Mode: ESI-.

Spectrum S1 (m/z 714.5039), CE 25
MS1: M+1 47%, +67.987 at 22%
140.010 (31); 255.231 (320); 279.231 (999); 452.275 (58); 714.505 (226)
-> phosphatidylethanolamine; PE 16:0_18:2; C39H74NO8P; [M-H]-. Retention 585 s.
Peak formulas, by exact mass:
  255.231 C16H31O2-
  279.231 C18H31O2-
  452.275 C21H43NO7P-
  714.505 C39H73NO8P- precursor

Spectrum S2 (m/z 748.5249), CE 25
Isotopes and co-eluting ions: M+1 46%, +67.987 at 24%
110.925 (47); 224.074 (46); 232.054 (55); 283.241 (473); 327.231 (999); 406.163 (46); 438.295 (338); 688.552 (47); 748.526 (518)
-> Composition C43H75NO7P-; not identified further. Likely class: Glycerophospholipids. (p = 1.00). Retention 586 s.
Peak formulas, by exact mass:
  283.241 C21H31-
  327.231 C22H31O2-
  438.295 C21H45NO6P-
  748.526 C43H75NO7P- precursor

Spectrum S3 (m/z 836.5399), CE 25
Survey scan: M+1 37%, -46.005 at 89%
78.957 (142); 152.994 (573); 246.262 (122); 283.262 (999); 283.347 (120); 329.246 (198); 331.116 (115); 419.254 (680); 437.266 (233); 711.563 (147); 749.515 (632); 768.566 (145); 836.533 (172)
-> Composition C46H79NO10P-; not identified further. Likely class: Glycerophospholipids. (p = 1.00). Retention 586 s.
Peak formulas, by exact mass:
  152.994 C3H6O5P-
  283.262 C18H35O2-
  329.246 C22H33O2-
  331.116 C18H19O6-
  419.254 C21H40O6P-
  437.266 C28H37O4-
  836.533 C46H79NO10P- precursor

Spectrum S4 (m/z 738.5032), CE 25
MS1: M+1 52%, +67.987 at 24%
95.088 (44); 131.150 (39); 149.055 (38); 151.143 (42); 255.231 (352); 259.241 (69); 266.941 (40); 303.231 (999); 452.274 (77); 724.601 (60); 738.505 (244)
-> Ion C41H73NO8P-, likely [M-H]- of C41H74NO8P; structure open. Likely class: Glycerophospholipids. (p = 0.98). Retention 586 s.
Peak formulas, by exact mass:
  255.231 C16H31O2-
  259.241 C19H31-
  303.231 C20H31O2-
  452.274 C21H43NO7P-
  738.505 C41H73NO8P- precursor

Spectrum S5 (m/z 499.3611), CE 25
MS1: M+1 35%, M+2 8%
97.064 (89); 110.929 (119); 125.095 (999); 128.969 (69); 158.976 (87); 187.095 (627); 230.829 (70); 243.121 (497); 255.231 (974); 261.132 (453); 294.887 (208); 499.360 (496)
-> Composition C28H51O7-; not identified further. (p = 1.00). Retention 587 s.
Peak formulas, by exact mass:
  97.064 C6H9O-
  125.095 C8H13O-
  187.095 C9H15O4-
  243.121 C12H19O5-
  255.231 C16H31O2-
  261.132 C12H21O6-
  499.360 C28H51O7- precursor

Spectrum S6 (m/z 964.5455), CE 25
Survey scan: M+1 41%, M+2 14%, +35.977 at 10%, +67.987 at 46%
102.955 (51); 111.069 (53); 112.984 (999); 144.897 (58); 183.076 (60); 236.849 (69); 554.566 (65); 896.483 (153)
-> Composition C49H82F3NO12P-; not identified further. This ion alone may not settle the call. (p = 0.96). Retention 588 s.
Peak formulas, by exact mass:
  896.483 C44H74F3NO12P- (C5H8 lost)

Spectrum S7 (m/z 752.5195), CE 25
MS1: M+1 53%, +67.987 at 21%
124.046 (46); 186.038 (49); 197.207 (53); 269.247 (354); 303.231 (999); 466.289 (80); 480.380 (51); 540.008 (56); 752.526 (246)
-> Ion C42H75NO8P-, likely [M-H]- of C42H76NO8P; structure open. (p = 0.98). Retention 588 s.
Peak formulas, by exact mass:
  269.247 C17H33O2-
  303.231 C20H31O2-
  466.289 C22H45NO7P-
  480.380 C32H50NO2-
  752.526 C42H75NO8P- precursor

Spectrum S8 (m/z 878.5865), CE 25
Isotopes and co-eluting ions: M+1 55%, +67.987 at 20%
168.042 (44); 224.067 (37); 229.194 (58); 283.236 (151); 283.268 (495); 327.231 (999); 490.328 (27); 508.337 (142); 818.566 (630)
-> Ion C49H85NO10P-, likely [M+HCOO]- of C48H84NO8P; structure open. Likely class: Glycerophospholipids. (p = 0.97). Retention 590 s.
Peak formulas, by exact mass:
  168.042 C4H11NO4P-
  229.194 C17H25-
  327.231 C22H31O2-
  508.337 C25H51NO7P-
  818.566 C47H81NO8P- (C2H4O2 lost)

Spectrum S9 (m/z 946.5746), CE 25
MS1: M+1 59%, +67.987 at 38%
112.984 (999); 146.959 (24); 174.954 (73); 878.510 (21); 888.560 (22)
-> Composition C50H86NNaO12P-; not identified further. This ion alone may not settle the call. (p = 0.97). Retention 590 s.
Peak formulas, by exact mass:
  112.984 C2H2NaO4-

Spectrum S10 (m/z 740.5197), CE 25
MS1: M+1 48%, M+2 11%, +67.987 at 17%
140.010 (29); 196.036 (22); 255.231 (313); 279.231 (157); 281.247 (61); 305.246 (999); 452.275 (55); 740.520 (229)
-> Lipid: PE 16:0_20:3 (C41H76NO8P, [M-H]-). Retention 591 s.
Peak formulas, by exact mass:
  255.231 C16H31O2-
  279.231 C18H31O2-
  281.247 C18H33O2-
  305.246 C20H33O2-
  452.275 C21H43NO7P-
  740.520 C41H75NO8P- precursor

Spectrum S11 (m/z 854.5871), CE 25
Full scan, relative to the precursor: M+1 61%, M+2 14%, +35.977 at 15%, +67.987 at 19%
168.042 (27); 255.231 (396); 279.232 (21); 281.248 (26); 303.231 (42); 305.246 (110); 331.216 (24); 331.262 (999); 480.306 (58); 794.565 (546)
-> phosphatidylcholine; PC 16:0_22:4; C46H84NO8P; [M+HCOO]-. Retention 591 s.
Peak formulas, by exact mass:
  255.231 C16H31O2-
  303.231 C20H31O2-
  305.246 C20H33O2-
  331.262 C22H35O2-
  480.306 C23H47NO7P-
  794.565 C45H81NO8P- (C2H4O2 lost)

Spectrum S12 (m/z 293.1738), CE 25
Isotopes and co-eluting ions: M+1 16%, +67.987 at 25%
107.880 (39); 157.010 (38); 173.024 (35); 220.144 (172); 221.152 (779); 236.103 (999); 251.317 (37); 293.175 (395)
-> Ion C17H25O4-, likely [M-H]- of C17H26O4; structure open. (p = 0.98). Retention 591 s.
Peak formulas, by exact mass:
  220.144 C14H20O2-•
  221.152 C14H21O2- (C3H4O2 lost)
  236.103 C13H16O4-•
  293.175 C17H25O4- precursor
Chance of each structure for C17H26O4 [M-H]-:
  CC(C)(C)C1=CC(O)(CCC(=O)O)C=C(C(C)(C)C)C1=O, p=0.37
  CCOC(=O)C1=CC(O)(C(C)(C)C)C(=O)C(C(C)(C)C)=C1, p=0.04
  (3,5-ditert-butyl-4-hydroxyphenyl) 3-hydroxypropanoate, CC(C)(C)c1cc(OC(=O)CCO)cc(C(C)(C)C)c1O, p=0.04
  none of these, p=0.55

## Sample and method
Source: Mus musculus
Mass spectrometer: Thermo Q Exactive Plus Orbitrap
Run details: material: liver; genotype: wild type; time: 16 weeks; treatment: normal diet; method: negative mode, reversed phase C18; chromatography: Reversed phase; ACQUITY UPLC CSH C18 (100 x 2.1mm,1.7um)
Title: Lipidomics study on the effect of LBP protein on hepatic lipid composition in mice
